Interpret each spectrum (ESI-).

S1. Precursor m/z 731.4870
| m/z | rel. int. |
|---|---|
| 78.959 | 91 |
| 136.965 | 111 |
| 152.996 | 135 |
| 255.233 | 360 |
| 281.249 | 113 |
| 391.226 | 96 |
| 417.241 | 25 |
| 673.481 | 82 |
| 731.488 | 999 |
Ion C39H72O10P-, likely [M-H]- of C39H73O10P; structure open. Class: Glycerophospholipids.
Structure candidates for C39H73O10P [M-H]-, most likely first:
- CCCCCCCCC=CCCCCCCCC(=O)OC(COC(=O)CCCCCCCCCCCCCCC)COP(=O)(O)OCC(=O)O (in silico) (0.17)
- CCCCCCCCC=CCCCCCCCC(=O)OCC(COP(=O)(O)OCC(=O)O)OC(=O)CCCCCCCCCCCCCCC (in silico) (0.03)
- something else (0.80)
Peak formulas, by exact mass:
- 78.959 O3P-
- 136.965 C2H2O5P-
- 152.996 C3H6O5P-
- 255.233 C16H31O2-
- 281.249 C18H33O2-
- 391.226 C19H36O6P-
- 417.241 C21H38O6P-
- 673.481 C37H70O8P-
- 731.488 C39H72O10P- (precursor)

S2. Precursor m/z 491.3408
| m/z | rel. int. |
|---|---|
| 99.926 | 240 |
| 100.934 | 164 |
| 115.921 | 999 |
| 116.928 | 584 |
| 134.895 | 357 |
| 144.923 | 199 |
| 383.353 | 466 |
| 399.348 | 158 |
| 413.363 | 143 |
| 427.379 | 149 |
No confident match or formula.

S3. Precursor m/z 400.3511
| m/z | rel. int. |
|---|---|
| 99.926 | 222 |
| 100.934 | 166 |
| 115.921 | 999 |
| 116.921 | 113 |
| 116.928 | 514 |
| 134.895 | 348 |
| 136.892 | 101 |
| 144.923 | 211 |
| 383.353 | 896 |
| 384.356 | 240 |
Unknown.

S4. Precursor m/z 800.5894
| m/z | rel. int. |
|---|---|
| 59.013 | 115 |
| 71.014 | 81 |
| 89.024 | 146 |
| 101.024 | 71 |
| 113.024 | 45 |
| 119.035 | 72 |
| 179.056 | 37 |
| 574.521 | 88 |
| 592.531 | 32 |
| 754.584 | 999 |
The ion is C44H82NO11-.
Peak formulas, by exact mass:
- 59.013 C2H3O2-
- 71.014 C3H3O2-
- 89.024 C3H5O3-
- 101.024 C4H5O3-
- 113.024 C5H5O3-
- 119.035 C4H7O4-
- 574.521 C37H68NO3-
- 754.584 C43H80NO9-

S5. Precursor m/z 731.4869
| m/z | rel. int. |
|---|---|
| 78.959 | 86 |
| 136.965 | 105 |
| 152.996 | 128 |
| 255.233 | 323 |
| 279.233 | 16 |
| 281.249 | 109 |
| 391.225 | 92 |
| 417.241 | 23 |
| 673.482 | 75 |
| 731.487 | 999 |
Ion C39H72O10P-, likely [M-H]- of C39H73O10P; structure open.
Structure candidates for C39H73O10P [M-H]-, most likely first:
- CCCCCCCCC=CCCCCCCCC(=O)OC(COC(=O)CCCCCCCCCCCCCCC)COP(=O)(O)OCC(=O)O (in silico) (0.17)
- CCCCCCCCC=CCCCCCCCC(=O)OCC(COP(=O)(O)OCC(=O)O)OC(=O)CCCCCCCCCCCCCCC (in silico) (0.03)
- something else (0.80)
Peak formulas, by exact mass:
- 78.959 O3P-
- 136.965 C2H2O5P-
- 152.996 C3H6O5P-
- 255.233 C16H31O2-
- 279.233 C18H31O2-
- 281.249 C18H33O2-
- 391.225 C19H36O6P-
- 417.241 C21H38O6P-
- 673.482 C37H70O8P-
- 731.487 C39H72O10P- (precursor)

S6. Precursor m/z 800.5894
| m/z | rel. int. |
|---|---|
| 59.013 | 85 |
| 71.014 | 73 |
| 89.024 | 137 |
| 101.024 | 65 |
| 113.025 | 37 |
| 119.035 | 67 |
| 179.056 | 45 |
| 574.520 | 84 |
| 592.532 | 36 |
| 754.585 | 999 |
The ion is C44H82NO11-. Class: Sphingolipids.
Peak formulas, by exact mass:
- 59.013 C2H3O2-
- 71.014 C3H3O2-
- 89.024 C3H5O3-
- 101.024 C4H5O3-
- 119.035 C4H7O4-
- 179.056 C6H11O6-
- 574.520 C37H68NO3-
- 754.585 C43H80NO9-

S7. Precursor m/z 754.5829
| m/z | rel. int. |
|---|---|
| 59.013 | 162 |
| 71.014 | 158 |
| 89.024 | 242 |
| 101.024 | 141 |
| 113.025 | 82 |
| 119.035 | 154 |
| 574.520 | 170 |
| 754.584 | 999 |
Ion C43H80NO9-, likely [M-H]- of C43H81NO9; structure open.
Peak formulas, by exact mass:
- 59.013 C2H3O2-
- 71.014 C3H3O2-
- 89.024 C3H5O3-
- 101.024 C4H5O3-
- 113.025 C5H5O3-
- 119.035 C4H7O4-
- 574.520 C37H68NO3-
- 754.584 C43H80NO9- (precursor)

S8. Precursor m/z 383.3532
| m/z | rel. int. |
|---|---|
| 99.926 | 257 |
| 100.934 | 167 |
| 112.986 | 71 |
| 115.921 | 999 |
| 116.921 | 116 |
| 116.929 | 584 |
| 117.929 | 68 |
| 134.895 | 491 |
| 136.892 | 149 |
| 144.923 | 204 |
Unassigned.

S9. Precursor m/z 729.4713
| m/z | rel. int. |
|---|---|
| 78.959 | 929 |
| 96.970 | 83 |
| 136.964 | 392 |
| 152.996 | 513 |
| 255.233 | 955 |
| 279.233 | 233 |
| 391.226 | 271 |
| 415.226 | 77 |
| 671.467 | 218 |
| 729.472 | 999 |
Ion C39H70O10P-, likely [M-H]- of C39H71O10P; structure open.
Structure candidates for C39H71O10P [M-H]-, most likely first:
- CCCCCC=CCC=CCCCCCCCC(=O)OC(COC(=O)CCCCCCCCCCCCCCC)COP(=O)(O)OCC(=O)O (in silico) (0.20)
- something else (0.80)
Peak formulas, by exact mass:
- 78.959 O3P-
- 96.970 H2O4P-
- 136.964 C2H2O5P-
- 152.996 C3H6O5P-
- 255.233 C16H31O2-
- 279.233 C18H31O2-
- 391.226 C19H36O6P-
- 415.226 C21H36O6P-
- 671.467 C37H68O8P-
- 729.472 C39H70O10P- (precursor)

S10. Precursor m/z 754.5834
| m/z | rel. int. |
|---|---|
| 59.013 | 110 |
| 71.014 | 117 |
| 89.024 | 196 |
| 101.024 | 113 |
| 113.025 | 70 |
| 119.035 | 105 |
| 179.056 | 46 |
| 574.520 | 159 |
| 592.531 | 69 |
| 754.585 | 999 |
The ion is C43H80NO9-.
Peak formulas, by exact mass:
- 59.013 C2H3O2-
- 71.014 C3H3O2-
- 89.024 C3H5O3-
- 101.024 C4H5O3-
- 113.025 C5H5O3-
- 119.035 C4H7O4-
- 179.056 C6H11O6-
- 574.520 C37H68NO3-
- 592.531 C37H70NO4-
- 754.585 C43H80NO9- (precursor)

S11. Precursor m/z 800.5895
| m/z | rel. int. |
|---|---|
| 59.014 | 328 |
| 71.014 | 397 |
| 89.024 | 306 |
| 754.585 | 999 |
The ion is C44H82NO11-.
Peak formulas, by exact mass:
- 59.014 C2H3O2-
- 71.014 C3H3O2-
- 89.024 C3H5O3-
- 754.585 C43H80NO9-

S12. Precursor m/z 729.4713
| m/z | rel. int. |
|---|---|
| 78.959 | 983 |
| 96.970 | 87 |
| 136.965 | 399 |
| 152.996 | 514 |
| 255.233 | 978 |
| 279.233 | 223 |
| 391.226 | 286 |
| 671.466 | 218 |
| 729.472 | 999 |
Ion C39H70O10P-, likely [M-H]- of C39H71O10P; structure open.
Structure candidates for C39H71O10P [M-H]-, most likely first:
- CCCCCC=CCC=CCCCCCCCC(=O)OC(COC(=O)CCCCCCCCCCCCCCC)COP(=O)(O)OCC(=O)O (in silico) (0.20)
- something else (0.80)
Peak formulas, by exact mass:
- 78.959 O3P-
- 96.970 H2O4P-
- 136.965 C2H2O5P-
- 152.996 C3H6O5P-
- 255.233 C16H31O2-
- 279.233 C18H31O2-
- 391.226 C19H36O6P-
- 671.466 C37H68O8P-
- 729.472 C39H70O10P- (precursor)

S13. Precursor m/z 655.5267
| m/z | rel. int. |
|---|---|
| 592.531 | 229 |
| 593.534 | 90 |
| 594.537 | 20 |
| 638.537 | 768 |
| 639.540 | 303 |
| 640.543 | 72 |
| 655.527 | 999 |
Unknown.

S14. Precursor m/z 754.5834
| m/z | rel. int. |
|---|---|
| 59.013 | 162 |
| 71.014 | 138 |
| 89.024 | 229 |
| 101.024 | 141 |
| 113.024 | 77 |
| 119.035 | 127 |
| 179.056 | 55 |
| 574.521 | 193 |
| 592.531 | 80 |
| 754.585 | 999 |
The ion is C43H80NO9-. Class: Sphingolipids.
Peak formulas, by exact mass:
- 59.013 C2H3O2-
- 71.014 C3H3O2-
- 89.024 C3H5O3-
- 101.024 C4H5O3-
- 113.024 C5H5O3-
- 119.035 C4H7O4-
- 179.056 C6H11O6-
- 574.521 C37H68NO3-
- 592.531 C37H70NO4-
- 754.585 C43H80NO9- (precursor)

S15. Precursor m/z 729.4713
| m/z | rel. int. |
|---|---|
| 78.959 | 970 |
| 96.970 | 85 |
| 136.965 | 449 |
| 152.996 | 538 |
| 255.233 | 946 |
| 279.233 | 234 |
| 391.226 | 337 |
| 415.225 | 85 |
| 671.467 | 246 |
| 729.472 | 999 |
Ion C39H70O10P-, likely [M-H]- of C39H71O10P; structure open. Class: Glycerophospholipids.
Structure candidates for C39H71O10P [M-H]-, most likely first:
- CCCCCC=CCC=CCCCCCCCC(=O)OC(COC(=O)CCCCCCCCCCCCCCC)COP(=O)(O)OCC(=O)O (in silico) (0.20)
- something else (0.80)
Peak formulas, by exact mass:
- 78.959 O3P-
- 96.970 H2O4P-
- 136.965 C2H2O5P-
- 152.996 C3H6O5P-
- 255.233 C16H31O2-
- 279.233 C18H31O2-
- 391.226 C19H36O6P-
- 415.225 C21H36O6P-
- 671.467 C37H68O8P-
- 729.472 C39H70O10P- (precursor)

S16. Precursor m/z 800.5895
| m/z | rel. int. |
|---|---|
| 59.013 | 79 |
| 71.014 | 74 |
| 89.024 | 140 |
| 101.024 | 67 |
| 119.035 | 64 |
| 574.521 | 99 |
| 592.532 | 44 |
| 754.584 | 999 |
The ion is C44H82NO11-.
Peak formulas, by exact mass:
- 59.013 C2H3O2-
- 71.014 C3H3O2-
- 89.024 C3H5O3-
- 101.024 C4H5O3-
- 119.035 C4H7O4-
- 574.521 C37H68NO3-
- 592.532 C37H70NO4-
- 754.584 C43H80NO9-

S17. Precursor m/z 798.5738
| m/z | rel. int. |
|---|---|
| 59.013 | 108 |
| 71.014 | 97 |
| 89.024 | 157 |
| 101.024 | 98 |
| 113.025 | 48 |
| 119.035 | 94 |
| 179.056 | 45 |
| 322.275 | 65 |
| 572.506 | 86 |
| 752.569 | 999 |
The ion is C44H80NO11-.
Peak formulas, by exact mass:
- 59.013 C2H3O2-
- 71.014 C3H3O2-
- 89.024 C3H5O3-
- 101.024 C4H5O3-
- 113.025 C5H5O3-
- 119.035 C4H7O4-
- 179.056 C6H11O6-
- 322.275 C20H36NO2-
- 572.506 C37H66NO3-
- 752.569 C43H78NO9-

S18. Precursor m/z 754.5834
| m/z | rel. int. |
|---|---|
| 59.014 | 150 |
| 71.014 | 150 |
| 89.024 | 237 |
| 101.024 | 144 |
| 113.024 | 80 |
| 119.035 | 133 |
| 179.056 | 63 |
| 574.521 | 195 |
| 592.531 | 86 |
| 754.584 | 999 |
The ion is C43H80NO9-.
Peak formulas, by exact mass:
- 59.014 C2H3O2-
- 71.014 C3H3O2-
- 89.024 C3H5O3-
- 101.024 C4H5O3-
- 113.024 C5H5O3-
- 119.035 C4H7O4-
- 179.056 C6H11O6-
- 574.521 C37H68NO3-
- 592.531 C37H70NO4-
- 754.584 C43H80NO9- (precursor)

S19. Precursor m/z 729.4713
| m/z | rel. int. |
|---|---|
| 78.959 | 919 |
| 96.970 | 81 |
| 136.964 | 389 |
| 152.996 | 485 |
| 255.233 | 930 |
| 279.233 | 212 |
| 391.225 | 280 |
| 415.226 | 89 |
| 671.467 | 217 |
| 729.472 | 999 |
Ion C39H70O10P-, likely [M-H]- of C39H71O10P; structure open. Class: Glycerophospholipids.
Structure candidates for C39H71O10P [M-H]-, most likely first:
- CCCCCC=CCC=CCCCCCCCC(=O)OC(COC(=O)CCCCCCCCCCCCCCC)COP(=O)(O)OCC(=O)O (in silico) (0.20)
- something else (0.80)
Peak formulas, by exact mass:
- 78.959 O3P-
- 96.970 H2O4P-
- 136.964 C2H2O5P-
- 152.996 C3H6O5P-
- 255.233 C16H31O2-
- 279.233 C18H31O2-
- 391.225 C19H36O6P-
- 415.226 C21H36O6P-
- 671.467 C37H68O8P-
- 729.472 C39H70O10P- (precursor)

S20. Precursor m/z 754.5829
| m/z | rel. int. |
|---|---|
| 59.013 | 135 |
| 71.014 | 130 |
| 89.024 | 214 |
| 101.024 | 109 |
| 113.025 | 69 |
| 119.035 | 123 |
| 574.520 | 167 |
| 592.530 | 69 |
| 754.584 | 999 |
Ion C43H80NO9-, likely [M-H]- of C43H81NO9; structure open.
Peak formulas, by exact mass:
- 59.013 C2H3O2-
- 71.014 C3H3O2-
- 89.024 C3H5O3-
- 101.024 C4H5O3-
- 113.025 C5H5O3-
- 119.035 C4H7O4-
- 574.520 C37H68NO3-
- 592.530 C37H70NO4-
- 754.584 C43H80NO9- (precursor)

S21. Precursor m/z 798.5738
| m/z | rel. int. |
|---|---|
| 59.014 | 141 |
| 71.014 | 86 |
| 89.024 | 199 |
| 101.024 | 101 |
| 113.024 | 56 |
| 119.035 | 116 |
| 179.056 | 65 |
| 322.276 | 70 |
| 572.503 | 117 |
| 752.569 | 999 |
The ion is C44H80NO11-.
Peak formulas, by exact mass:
- 59.014 C2H3O2-
- 71.014 C3H3O2-
- 89.024 C3H5O3-
- 101.024 C4H5O3-
- 113.024 C5H5O3-
- 119.035 C4H7O4-
- 179.056 C6H11O6-
- 322.276 C20H36NO2-
- 572.503 C37H66NO3-
- 752.569 C43H78NO9-

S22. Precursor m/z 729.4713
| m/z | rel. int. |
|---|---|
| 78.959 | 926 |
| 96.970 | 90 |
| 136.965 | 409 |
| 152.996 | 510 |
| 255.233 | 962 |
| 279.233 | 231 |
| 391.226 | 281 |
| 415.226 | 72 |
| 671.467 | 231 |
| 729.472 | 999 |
Ion C39H70O10P-, likely [M-H]- of C39H71O10P; structure open. Class: Glycerophospholipids.
Structure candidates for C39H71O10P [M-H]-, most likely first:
- CCCCCC=CCC=CCCCCCCCC(=O)OC(COC(=O)CCCCCCCCCCCCCCC)COP(=O)(O)OCC(=O)O (in silico) (0.20)
- something else (0.80)
Peak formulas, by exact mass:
- 78.959 O3P-
- 96.970 H2O4P-
- 136.965 C2H2O5P-
- 152.996 C3H6O5P-
- 255.233 C16H31O2-
- 279.233 C18H31O2-
- 391.226 C19H36O6P-
- 415.226 C21H36O6P-
- 671.467 C37H68O8P-
- 729.472 C39H70O10P- (precursor)

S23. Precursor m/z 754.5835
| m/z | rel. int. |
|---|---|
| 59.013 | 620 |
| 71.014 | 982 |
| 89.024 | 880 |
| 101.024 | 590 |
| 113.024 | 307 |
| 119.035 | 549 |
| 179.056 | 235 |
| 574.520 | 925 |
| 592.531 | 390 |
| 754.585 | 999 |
The ion is C43H80NO9-. Class: Sphingolipids.
Peak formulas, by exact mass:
- 59.013 C2H3O2-
- 71.014 C3H3O2-
- 89.024 C3H5O3-
- 101.024 C4H5O3-
- 113.024 C5H5O3-
- 119.035 C4H7O4-
- 179.056 C6H11O6-
- 574.520 C37H68NO3-
- 592.531 C37H70NO4-
- 754.585 C43H80NO9- (precursor)

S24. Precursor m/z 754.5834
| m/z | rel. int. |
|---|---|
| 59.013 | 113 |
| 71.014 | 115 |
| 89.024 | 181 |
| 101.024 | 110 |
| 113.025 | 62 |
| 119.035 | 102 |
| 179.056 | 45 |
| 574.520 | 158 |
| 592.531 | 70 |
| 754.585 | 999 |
The ion is C43H80NO9-.
Peak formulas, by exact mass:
- 59.013 C2H3O2-
- 71.014 C3H3O2-
- 89.024 C3H5O3-
- 101.024 C4H5O3-
- 113.025 C5H5O3-
- 119.035 C4H7O4-
- 179.056 C6H11O6-
- 574.520 C37H68NO3-
- 592.531 C37H70NO4-
- 754.585 C43H80NO9- (precursor)

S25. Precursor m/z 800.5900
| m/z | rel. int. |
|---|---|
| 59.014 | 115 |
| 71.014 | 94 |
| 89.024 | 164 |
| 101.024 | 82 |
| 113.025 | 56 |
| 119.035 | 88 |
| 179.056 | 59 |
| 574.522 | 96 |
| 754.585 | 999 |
The ion is C44H82NO11-.
Peak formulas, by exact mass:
- 59.014 C2H3O2-
- 71.014 C3H3O2-
- 89.024 C3H5O3-
- 101.024 C4H5O3-
- 113.025 C5H5O3-
- 119.035 C4H7O4-
- 179.056 C6H11O6-
- 574.522 C37H68NO3-
- 754.585 C43H80NO9-

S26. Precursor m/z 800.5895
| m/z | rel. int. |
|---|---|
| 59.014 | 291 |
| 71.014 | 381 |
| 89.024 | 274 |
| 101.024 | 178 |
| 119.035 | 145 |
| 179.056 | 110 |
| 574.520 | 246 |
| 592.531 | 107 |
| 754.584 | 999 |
The ion is C44H82NO11-.
Peak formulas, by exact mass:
- 59.014 C2H3O2-
- 71.014 C3H3O2-
- 89.024 C3H5O3-
- 101.024 C4H5O3-
- 119.035 C4H7O4-
- 179.056 C6H11O6-
- 574.520 C37H68NO3-
- 592.531 C37H70NO4-
- 754.584 C43H80NO9-

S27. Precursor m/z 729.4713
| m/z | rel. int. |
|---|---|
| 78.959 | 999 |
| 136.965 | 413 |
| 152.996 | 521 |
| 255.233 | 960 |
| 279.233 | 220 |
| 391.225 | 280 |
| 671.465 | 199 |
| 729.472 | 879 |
Ion C39H70O10P-, likely [M-H]- of C39H71O10P; structure open. Class: Glycerophospholipids.
Structure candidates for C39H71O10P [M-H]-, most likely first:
- CCCCCC=CCC=CCCCCCCCC(=O)OC(COC(=O)CCCCCCCCCCCCCCC)COP(=O)(O)OCC(=O)O (in silico) (0.20)
- something else (0.80)
Peak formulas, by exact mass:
- 78.959 O3P-
- 136.965 C2H2O5P-
- 152.996 C3H6O5P-
- 255.233 C16H31O2-
- 279.233 C18H31O2-
- 391.225 C19H36O6P-
- 671.465 C37H68O8P-
- 729.472 C39H70O10P- (precursor)

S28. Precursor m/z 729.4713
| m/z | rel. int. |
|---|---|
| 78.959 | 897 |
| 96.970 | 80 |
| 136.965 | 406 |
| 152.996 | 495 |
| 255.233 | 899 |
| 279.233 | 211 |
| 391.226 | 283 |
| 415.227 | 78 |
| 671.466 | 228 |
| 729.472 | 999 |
Ion C39H70O10P-, likely [M-H]- of C39H71O10P; structure open.
Structure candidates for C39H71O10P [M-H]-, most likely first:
- CCCCCC=CCC=CCCCCCCCC(=O)OC(COC(=O)CCCCCCCCCCCCCCC)COP(=O)(O)OCC(=O)O (in silico) (0.20)
- something else (0.80)
Peak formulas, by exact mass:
- 78.959 O3P-
- 96.970 H2O4P-
- 136.965 C2H2O5P-
- 152.996 C3H6O5P-
- 255.233 C16H31O2-
- 279.233 C18H31O2-
- 391.226 C19H36O6P-
- 415.227 C21H36O6P-
- 671.466 C37H68O8P-
- 729.472 C39H70O10P- (precursor)

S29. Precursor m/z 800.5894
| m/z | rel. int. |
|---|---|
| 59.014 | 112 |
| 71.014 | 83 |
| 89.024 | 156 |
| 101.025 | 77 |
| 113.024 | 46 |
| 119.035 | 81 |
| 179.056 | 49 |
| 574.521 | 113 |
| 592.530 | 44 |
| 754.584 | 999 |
The ion is C44H82NO11-.
Peak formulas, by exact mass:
- 59.014 C2H3O2-
- 71.014 C3H3O2-
- 89.024 C3H5O3-
- 101.025 C4H5O3-
- 113.024 C5H5O3-
- 119.035 C4H7O4-
- 179.056 C6H11O6-
- 574.521 C37H68NO3-
- 592.530 C37H70NO4-
- 754.584 C43H80NO9-

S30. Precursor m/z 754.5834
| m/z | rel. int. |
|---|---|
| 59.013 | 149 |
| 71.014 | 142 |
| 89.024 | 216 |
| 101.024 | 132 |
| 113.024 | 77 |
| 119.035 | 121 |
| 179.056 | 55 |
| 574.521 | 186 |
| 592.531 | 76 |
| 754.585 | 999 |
The ion is C43H80NO9-.
Peak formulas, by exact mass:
- 59.013 C2H3O2-
- 71.014 C3H3O2-
- 89.024 C3H5O3-
- 101.024 C4H5O3-
- 113.024 C5H5O3-
- 119.035 C4H7O4-
- 179.056 C6H11O6-
- 574.521 C37H68NO3-
- 592.531 C37H70NO4-
- 754.585 C43H80NO9- (precursor)

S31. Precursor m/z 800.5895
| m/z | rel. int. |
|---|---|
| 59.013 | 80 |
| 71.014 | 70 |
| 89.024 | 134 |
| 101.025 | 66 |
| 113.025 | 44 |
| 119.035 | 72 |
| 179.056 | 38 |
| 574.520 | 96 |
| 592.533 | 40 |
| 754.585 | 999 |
The ion is C44H82NO11-.
Peak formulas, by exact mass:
- 59.013 C2H3O2-
- 71.014 C3H3O2-
- 89.024 C3H5O3-
- 101.025 C4H5O3-
- 113.025 C5H5O3-
- 119.035 C4H7O4-
- 574.520 C37H68NO3-
- 754.585 C43H80NO9-

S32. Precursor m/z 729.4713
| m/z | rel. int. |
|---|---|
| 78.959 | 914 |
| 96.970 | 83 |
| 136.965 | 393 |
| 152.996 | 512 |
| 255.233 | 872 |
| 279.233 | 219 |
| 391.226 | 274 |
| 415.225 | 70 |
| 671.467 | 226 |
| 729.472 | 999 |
Ion C39H70O10P-, likely [M-H]- of C39H71O10P; structure open. Class: Glycerophospholipids.
Structure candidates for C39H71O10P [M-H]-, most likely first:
- CCCCCC=CCC=CCCCCCCCC(=O)OC(COC(=O)CCCCCCCCCCCCCCC)COP(=O)(O)OCC(=O)O (in silico) (0.20)
- something else (0.80)
Peak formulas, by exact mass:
- 78.959 O3P-
- 96.970 H2O4P-
- 136.965 C2H2O5P-
- 152.996 C3H6O5P-
- 255.233 C16H31O2-
- 279.233 C18H31O2-
- 391.226 C19H36O6P-
- 415.225 C21H36O6P-
- 671.467 C37H68O8P-
- 729.472 C39H70O10P- (precursor)

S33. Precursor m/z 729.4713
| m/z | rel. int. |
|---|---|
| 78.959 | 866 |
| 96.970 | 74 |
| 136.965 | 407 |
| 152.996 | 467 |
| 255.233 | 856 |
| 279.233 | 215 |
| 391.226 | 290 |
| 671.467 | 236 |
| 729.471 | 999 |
Ion C39H70O10P-, likely [M-H]- of C39H71O10P; structure open.
Structure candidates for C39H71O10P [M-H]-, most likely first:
- CCCCCC=CCC=CCCCCCCCC(=O)OC(COC(=O)CCCCCCCCCCCCCCC)COP(=O)(O)OCC(=O)O (in silico) (0.20)
- something else (0.80)
Peak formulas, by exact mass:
- 78.959 O3P-
- 96.970 H2O4P-
- 136.965 C2H2O5P-
- 152.996 C3H6O5P-
- 255.233 C16H31O2-
- 279.233 C18H31O2-
- 391.226 C19H36O6P-
- 671.467 C37H68O8P-
- 729.471 C39H70O10P- (precursor)

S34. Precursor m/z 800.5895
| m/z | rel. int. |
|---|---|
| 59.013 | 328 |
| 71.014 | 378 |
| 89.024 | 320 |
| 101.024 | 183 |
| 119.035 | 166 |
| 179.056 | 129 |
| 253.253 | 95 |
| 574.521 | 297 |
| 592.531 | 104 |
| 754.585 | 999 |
The ion is C44H82NO11-. Class: Sphingolipids.
Peak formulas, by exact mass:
- 59.013 C2H3O2-
- 71.014 C3H3O2-
- 89.024 C3H5O3-
- 101.024 C4H5O3-
- 119.035 C4H7O4-
- 179.056 C6H11O6-
- 253.253 C17H33O-
- 574.521 C37H68NO3-
- 592.531 C37H70NO4-
- 754.585 C43H80NO9-

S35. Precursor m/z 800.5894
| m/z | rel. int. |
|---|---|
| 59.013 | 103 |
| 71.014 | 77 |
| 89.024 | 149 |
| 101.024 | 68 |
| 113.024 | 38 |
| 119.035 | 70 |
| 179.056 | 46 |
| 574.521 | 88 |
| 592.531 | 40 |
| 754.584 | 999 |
The ion is C44H82NO11-. Class: Sphingolipids.
Peak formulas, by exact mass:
- 59.013 C2H3O2-
- 71.014 C3H3O2-
- 89.024 C3H5O3-
- 101.024 C4H5O3-
- 119.035 C4H7O4-
- 179.056 C6H11O6-
- 574.521 C37H68NO3-
- 592.531 C37H70NO4-
- 754.584 C43H80NO9-

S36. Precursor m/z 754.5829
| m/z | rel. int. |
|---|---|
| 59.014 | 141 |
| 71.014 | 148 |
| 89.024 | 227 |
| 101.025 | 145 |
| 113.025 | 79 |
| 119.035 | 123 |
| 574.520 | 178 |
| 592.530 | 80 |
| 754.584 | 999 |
Ion C43H80NO9-, likely [M-H]- of C43H81NO9; structure open.
Peak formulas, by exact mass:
- 59.014 C2H3O2-
- 71.014 C3H3O2-
- 89.024 C3H5O3-
- 101.025 C4H5O3-
- 113.025 C5H5O3-
- 119.035 C4H7O4-
- 574.520 C37H68NO3-
- 592.530 C37H70NO4-
- 754.584 C43H80NO9- (precursor)

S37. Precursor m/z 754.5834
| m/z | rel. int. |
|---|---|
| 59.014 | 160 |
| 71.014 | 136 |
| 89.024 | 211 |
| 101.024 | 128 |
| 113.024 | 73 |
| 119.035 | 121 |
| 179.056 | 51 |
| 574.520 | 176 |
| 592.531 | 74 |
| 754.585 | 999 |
The ion is C43H80NO9-.
Peak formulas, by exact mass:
- 59.014 C2H3O2-
- 71.014 C3H3O2-
- 89.024 C3H5O3-
- 101.024 C4H5O3-
- 113.024 C5H5O3-
- 119.035 C4H7O4-
- 179.056 C6H11O6-
- 574.520 C37H68NO3-
- 592.531 C37H70NO4-
- 754.585 C43H80NO9- (precursor)

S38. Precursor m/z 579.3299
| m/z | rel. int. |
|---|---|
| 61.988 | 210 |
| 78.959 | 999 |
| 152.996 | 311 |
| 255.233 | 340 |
The ion is C28H52O10P-. Class: Glycerophospholipids.
Peak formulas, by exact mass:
- 78.959 O3P-
- 152.996 C3H6O5P-
- 255.233 C16H31O2-
